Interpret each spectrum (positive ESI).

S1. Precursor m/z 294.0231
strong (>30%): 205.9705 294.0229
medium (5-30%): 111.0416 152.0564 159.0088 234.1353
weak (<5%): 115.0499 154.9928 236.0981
No confident match or formula. Observed at 314 s.

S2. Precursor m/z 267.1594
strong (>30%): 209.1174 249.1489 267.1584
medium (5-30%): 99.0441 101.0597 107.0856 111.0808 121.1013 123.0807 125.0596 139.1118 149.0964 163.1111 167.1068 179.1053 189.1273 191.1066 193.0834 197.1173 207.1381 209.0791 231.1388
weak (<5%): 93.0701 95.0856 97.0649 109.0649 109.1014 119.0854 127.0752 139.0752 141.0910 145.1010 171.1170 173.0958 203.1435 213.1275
Ion formula C15H23O4+; adduct and structure open. Observed at 317 s.
Peak formulas, by exact mass: 93.0701 C7H9+ | 95.0856 C7H11+ | 97.0649 C6H9O+ | 99.0441 C5H7O2+ | 101.0597 C5H9O2+ | 107.0856 C8H11+ | 109.0649 C7H9O+ | 109.1014 C8H13+ | 111.0808 C7H11O+ | 121.1013 C9H13+ | 125.0596 C7H9O2+ | 139.0752 C8H11O2+ | 139.1118 C9H15O+ | 149.0964 C10H13O+ | 163.1111 C11H15O+ | 167.1068 C10H15O2+ | 171.1170 C13H15+ | 173.0958 C12H13O+ | 189.1273 C13H17O+ | 191.1066 C12H15O2+ | 197.1173 C11H17O3+ | 207.1381 C13H19O2+ | 209.1174 C12H17O3+ | 213.1275 C15H17O+ | 231.1388 C15H19O2+ | 249.1489 C15H21O3+ | 267.1584 C15H23O4+ precursor

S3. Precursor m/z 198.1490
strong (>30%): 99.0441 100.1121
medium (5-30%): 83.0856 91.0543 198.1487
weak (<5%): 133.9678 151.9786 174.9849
Ion C11H20NO2+, likely [M+H]+ of C11H19NO2; structure open. Observed at 318 s.
Peak formulas, by exact mass: 83.0856 C6H11+ | 91.0543 C7H7+ | 99.0441 C5H7O2+ | 100.1121 C6H14N+ | 198.1487 C11H20NO2+ precursor
Chance of each structure for C11H19NO2 [M+H]+: N-cyclohexyl-4-oxopentanamide, CC(=O)CCC(=O)NC1CCCCC1 (0.36) | not listed (0.64)

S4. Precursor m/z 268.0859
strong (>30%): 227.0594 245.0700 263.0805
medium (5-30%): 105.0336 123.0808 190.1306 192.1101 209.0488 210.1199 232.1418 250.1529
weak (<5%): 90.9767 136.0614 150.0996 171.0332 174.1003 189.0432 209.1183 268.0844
No annotation. Observed at 321 s.

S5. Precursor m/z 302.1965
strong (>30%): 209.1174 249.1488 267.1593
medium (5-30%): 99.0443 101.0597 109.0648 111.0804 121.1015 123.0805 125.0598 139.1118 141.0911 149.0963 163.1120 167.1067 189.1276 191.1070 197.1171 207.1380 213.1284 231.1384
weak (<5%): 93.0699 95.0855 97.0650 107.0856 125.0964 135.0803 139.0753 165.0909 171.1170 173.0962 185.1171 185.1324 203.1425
Ion formula C15H28NO5+; adduct and structure open. Observed at 321 s.
Peak formulas, by exact mass: 95.0855 C7H11+ | 97.0650 C6H9O+ | 99.0443 C5H7O2+ | 101.0597 C5H9O2+ | 109.0648 C7H9O+ | 111.0804 C7H11O+ | 121.1015 C9H13+ | 125.0598 C7H9O2+ | 125.0964 C8H13O+ | 135.0803 C9H11O+ | 139.0753 C8H11O2+ | 139.1118 C9H15O+ | 141.0911 C8H13O2+ | 149.0963 C10H13O+ | 163.1120 C11H15O+ | 167.1067 C10H15O2+ | 171.1170 C13H15+ | 173.0962 C12H13O+ | 185.1171 C10H17O3+ | 185.1324 C14H17+ | 189.1276 C13H17O+ | 191.1070 C12H15O2+ | 197.1171 C11H17O3+ | 207.1380 C13H19O2+ | 209.1174 C12H17O3+ | 213.1284 C15H17O+ | 231.1384 C15H19O2+ | 249.1488 C15H21O3+ | 267.1593 C15H23O4+

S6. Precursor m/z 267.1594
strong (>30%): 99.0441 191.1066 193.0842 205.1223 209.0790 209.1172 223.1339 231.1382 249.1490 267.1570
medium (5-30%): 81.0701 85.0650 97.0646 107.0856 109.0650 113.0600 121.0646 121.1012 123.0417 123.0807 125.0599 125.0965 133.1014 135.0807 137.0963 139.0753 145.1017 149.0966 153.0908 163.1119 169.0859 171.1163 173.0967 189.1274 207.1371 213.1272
No confident match or formula. Observed at 329 s.

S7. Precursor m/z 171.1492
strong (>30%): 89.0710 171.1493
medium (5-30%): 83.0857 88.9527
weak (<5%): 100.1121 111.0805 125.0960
Ion C9H19N2O+, likely [M+H]+ of C9H18N2O; structure open. Observed at 334 s.
Peak formulas, by exact mass: 83.0857 C6H11+ | 89.0710 C3H9N2O+ | 111.0805 C7H11O+ | 171.1493 C9H19N2O+ precursor
Chance of each structure for C9H18N2O [M+H]+: 2-amino-N-cyclohexylpropanamide, CC(N)C(=O)NC1CCCCC1 (0.08) | 2-(methylamino)-N-(1-methylcyclopentyl)acetamide, CNCC(=O)NC1(C)CCCC1 (0.04) | 1-Cyclohexyl-3-ethylurea, CCNC(=O)NC1CCCCC1 (0.04) | not listed (0.84)

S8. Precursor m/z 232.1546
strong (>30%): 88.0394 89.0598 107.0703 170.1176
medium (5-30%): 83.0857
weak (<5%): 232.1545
Ion formula C11H22NO4+; adduct and structure open. Observed at 337 s.
Peak formulas, by exact mass: 83.0857 C6H11+ | 88.0394 C3H6NO2+ | 89.0598 C4H9O2+ | 107.0703 C4H11O3+ | 170.1176 C9H16NO2+ | 232.1545 C11H22NO4+ precursor

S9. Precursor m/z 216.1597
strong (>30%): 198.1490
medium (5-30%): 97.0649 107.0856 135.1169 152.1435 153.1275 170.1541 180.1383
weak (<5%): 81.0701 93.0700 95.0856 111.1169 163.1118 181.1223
Ion C11H22NO3+, likely [M+H]+ of C11H21NO3; structure open. Observed at 349 s.
Peak formulas, by exact mass: 93.0700 C7H9+ | 97.0649 C6H9O+ | 107.0856 C8H11+ | 135.1169 C10H15+ | 152.1435 C10H18N+ | 153.1275 C10H17O+ | 163.1118 C11H15O+ | 170.1541 C10H20NO+ | 180.1383 C11H18NO+ | 198.1490 C11H20NO2+
Chance of each structure for C11H21NO3 [M+H]+: 11-amino-11-oxoundecanoic acid, NC(=O)CCCCCCCCCC(=O)O (in silico) (0.19) | 11-amino-2-oxoundecanoic acid, NCCCCCCCCCC(=O)C(=O)O (0.03) | not listed (0.78)

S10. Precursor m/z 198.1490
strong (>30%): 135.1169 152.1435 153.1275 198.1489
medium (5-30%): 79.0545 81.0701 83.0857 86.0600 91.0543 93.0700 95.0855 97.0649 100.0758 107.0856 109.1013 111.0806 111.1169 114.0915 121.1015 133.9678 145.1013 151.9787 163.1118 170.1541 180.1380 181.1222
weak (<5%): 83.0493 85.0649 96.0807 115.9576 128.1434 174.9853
Ion formula C11H20NO2+; adduct and structure open. Possibly an in-source product of S9. Observed at 350 s.
Peak formulas, by exact mass: 79.0545 C6H7+ | 81.0701 C6H9+ | 83.0857 C6H11+ | 86.0600 C4H8NO+ | 91.0543 C7H7+ | 93.0700 C7H9+ | 95.0855 C7H11+ | 96.0807 C6H10N+ | 97.0649 C6H9O+ | 100.0758 C5H10NO+ | 107.0856 C8H11+ | 109.1013 C8H13+ | 111.0806 C7H11O+ | 111.1169 C8H15+ | 114.0915 C6H12NO+ | 121.1015 C9H13+ | 128.1434 C8H18N+ | 135.1169 C10H15+ | 145.1013 C11H13+ | 152.1435 C10H18N+ | 153.1275 C10H17O+ | 163.1118 C11H15O+ | 170.1541 C10H20NO+ | 180.1380 C11H18NO+ | 181.1222 C11H17O2+ | 198.1489 C11H20NO2+ precursor

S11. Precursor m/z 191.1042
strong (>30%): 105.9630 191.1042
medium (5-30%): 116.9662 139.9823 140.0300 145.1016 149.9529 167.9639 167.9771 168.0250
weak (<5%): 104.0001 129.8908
No confident match or formula. Observed at 362 s.

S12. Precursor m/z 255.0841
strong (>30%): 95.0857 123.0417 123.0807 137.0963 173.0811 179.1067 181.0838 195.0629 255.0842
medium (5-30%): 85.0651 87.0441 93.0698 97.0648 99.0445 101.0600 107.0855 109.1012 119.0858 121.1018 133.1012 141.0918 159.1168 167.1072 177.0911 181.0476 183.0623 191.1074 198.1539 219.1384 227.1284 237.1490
Ion C10H16NaO6+, likely [M+Na]+ of C10H16O6; structure open. Observed at 380 s.
Peak formulas, by exact mass: 85.0651 C5H9O+ | 87.0441 C4H7O2+ | 93.0698 C7H9+ | 95.0857 C7H11+ | 97.0648 C6H9O+ | 99.0445 C5H7O2+ | 101.0600 C5H9O2+ | 107.0855 C8H11+ | 109.1012 C8H13+ | 119.0858 C9H11+ | 137.0963 C9H13O+ | 141.0918 C8H13O2+ | 173.0811 C8H13O4+ | 181.0476 C7H10NaO4+ | 181.0838 C8H14NaO3+ | 183.0623 C7H12NaO4+ | 195.0629 C8H12NaO4+ | 255.0842 C10H16NaO6+ precursor
Chance of each structure for C10H16O6 [M+Na]+: 1,3-diacetyloxypropan-2-yl propanoate, CCC(=O)OC(COC(C)=O)COC(C)=O (0.19) | Glycerol 1-propanoate diacetate, CCC(=O)OCC(COC(C)=O)OC(C)=O (0.09) | not listed (0.72)

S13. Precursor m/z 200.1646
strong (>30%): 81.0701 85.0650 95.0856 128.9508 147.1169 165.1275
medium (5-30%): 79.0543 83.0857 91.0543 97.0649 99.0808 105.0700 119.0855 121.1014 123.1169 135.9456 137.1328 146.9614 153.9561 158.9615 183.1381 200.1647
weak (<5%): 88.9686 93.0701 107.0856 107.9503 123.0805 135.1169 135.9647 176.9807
Ion formula C11H22NO2+; adduct and structure open. Observed at 380 s.
Peak formulas, by exact mass: 79.0543 C6H7+ | 81.0701 C6H9+ | 83.0857 C6H11+ | 85.0650 C5H9O+ | 91.0543 C7H7+ | 93.0701 C7H9+ | 95.0856 C7H11+ | 97.0649 C6H9O+ | 99.0808 C6H11O+ | 105.0700 C8H9+ | 107.0856 C8H11+ | 119.0855 C9H11+ | 121.1014 C9H13+ | 123.1169 C9H15+ | 137.1328 C10H17+ | 147.1169 C11H15+ | 165.1275 C11H17O+ | 183.1381 C11H19O2+ | 200.1647 C11H22NO2+ precursor

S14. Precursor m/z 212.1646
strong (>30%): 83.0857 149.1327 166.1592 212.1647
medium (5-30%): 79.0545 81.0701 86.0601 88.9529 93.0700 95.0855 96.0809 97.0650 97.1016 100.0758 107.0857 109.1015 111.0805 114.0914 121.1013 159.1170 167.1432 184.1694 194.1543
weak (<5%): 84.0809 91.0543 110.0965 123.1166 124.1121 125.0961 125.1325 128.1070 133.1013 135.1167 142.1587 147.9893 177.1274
Ion formula C12H22NO2+; adduct and structure open. Observed at 396 s.
Peak formulas, by exact mass: 79.0545 C6H7+ | 81.0701 C6H9+ | 83.0857 C6H11+ | 86.0601 C4H8NO+ | 93.0700 C7H9+ | 95.0855 C7H11+ | 96.0809 C6H10N+ | 97.0650 C6H9O+ | 97.1016 C7H13+ | 100.0758 C5H10NO+ | 107.0857 C8H11+ | 109.1015 C8H13+ | 110.0965 C7H12N+ | 111.0805 C7H11O+ | 114.0914 C6H12NO+ | 121.1013 C9H13+ | 123.1166 C9H15+ | 125.0961 C8H13O+ | 128.1070 C7H14NO+ | 135.1167 C10H15+ | 149.1327 C11H17+ | 159.1170 C12H15+ | 166.1592 C11H20N+ | 167.1432 C11H19O+ | 177.1274 C12H17O+ | 184.1694 C11H22NO+ | 194.1543 C12H20NO+ | 212.1647 C12H22NO2+ precursor

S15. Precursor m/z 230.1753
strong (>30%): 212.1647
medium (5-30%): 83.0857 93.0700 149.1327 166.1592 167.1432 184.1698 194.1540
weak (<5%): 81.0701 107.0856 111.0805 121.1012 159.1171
Ion C12H24NO3+, likely [M+H]+ of C12H23NO3; structure open. Observed at 398 s.
Peak formulas, by exact mass: 81.0701 C6H9+ | 83.0857 C6H11+ | 93.0700 C7H9+ | 107.0856 C8H11+ | 149.1327 C11H17+ | 166.1592 C11H20N+ | 167.1432 C11H19O+ | 184.1698 C11H22NO+ | 194.1540 C12H20NO+ | 212.1647 C12H22NO2+
Chance of each structure for C12H23NO3 [M+H]+: 12-amino-12-oxododecanoic acid, NC(=O)CCCCCCCCCCC(=O)O (in silico) (0.21) | not listed (0.79)

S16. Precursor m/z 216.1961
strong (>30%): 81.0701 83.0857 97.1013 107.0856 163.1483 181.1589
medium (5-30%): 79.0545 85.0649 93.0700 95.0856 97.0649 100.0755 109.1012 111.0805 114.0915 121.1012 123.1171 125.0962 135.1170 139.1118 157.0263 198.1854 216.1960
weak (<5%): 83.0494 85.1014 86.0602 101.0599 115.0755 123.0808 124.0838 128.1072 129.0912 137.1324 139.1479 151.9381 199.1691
Ion formula C12H26NO2+; adduct and structure open. Observed at 407 s.
Peak formulas, by exact mass: 79.0545 C6H7+ | 81.0701 C6H9+ | 83.0857 C6H11+ | 85.0649 C5H9O+ | 85.1014 C6H13+ | 93.0700 C7H9+ | 95.0856 C7H11+ | 97.0649 C6H9O+ | 97.1013 C7H13+ | 100.0755 C5H10NO+ | 107.0856 C8H11+ | 109.1012 C8H13+ | 111.0805 C7H11O+ | 114.0915 C6H12NO+ | 115.0755 C6H11O2+ | 121.1012 C9H13+ | 123.1171 C9H15+ | 135.1170 C10H15+ | 139.1118 C9H15O+ | 139.1479 C10H19+ | 163.1483 C12H19+ | 181.1589 C12H21O+ | 198.1854 C12H24NO+ | 199.1691 C12H23O2+ | 216.1960 C12H26NO2+ precursor

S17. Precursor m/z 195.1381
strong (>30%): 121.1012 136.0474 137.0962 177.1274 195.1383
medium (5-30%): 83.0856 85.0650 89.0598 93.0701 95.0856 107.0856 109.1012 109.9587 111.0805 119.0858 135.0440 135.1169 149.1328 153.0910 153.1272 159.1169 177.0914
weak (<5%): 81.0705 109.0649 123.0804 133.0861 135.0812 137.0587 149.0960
Ion formula C12H19O2+; adduct and structure open. Observed at 411 s.
Peak formulas, by exact mass: 83.0856 C6H11+ | 85.0650 C5H9O+ | 93.0701 C7H9+ | 95.0856 C7H11+ | 107.0856 C8H11+ | 109.1012 C8H13+ | 111.0805 C7H11O+ | 119.0858 C9H11+ | 121.1012 C9H13+ | 135.0812 C9H11O+ | 135.1169 C10H15+ | 137.0962 C9H13O+ | 149.0960 C10H13O+ | 149.1328 C11H17+ | 153.0910 C9H13O2+ | 153.1272 C10H17O+ | 159.1169 C12H15+ | 177.1274 C12H17O+ | 195.1383 C12H19O2+ precursor
Chance of each structure for C12H18O2 [M+H]+: 3,4,4-trimethyl-5-(2-oxopropyl)cyclohex-2-en-1-one, CC(=O)CC1CC(=O)C=C(C)C1(C)C (0.11) | 7,7-dimethyl-1-(2-oxopropyl)bicyclo[2.2.1]heptan-2-one, CC(=O)CC12CCC(CC1=O)C2(C)C (0.07) | not listed (0.82)

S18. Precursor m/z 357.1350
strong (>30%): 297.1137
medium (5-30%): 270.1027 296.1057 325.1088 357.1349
C21H17N4O2+ fits the precursor and fragments; [M+H]+ of C21H16N4O2. Structure not assigned. Observed at 447 s.
Peak formulas, by exact mass: 270.1027 C18H12N3+ | 297.1137 C19H13N4+ | 325.1088 C20H13N4O+ | 357.1349 C21H17N4O2+ precursor

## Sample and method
Species named by the depositors: Coral
Acquired on: Q Exactive
Data set: Coral Organelles
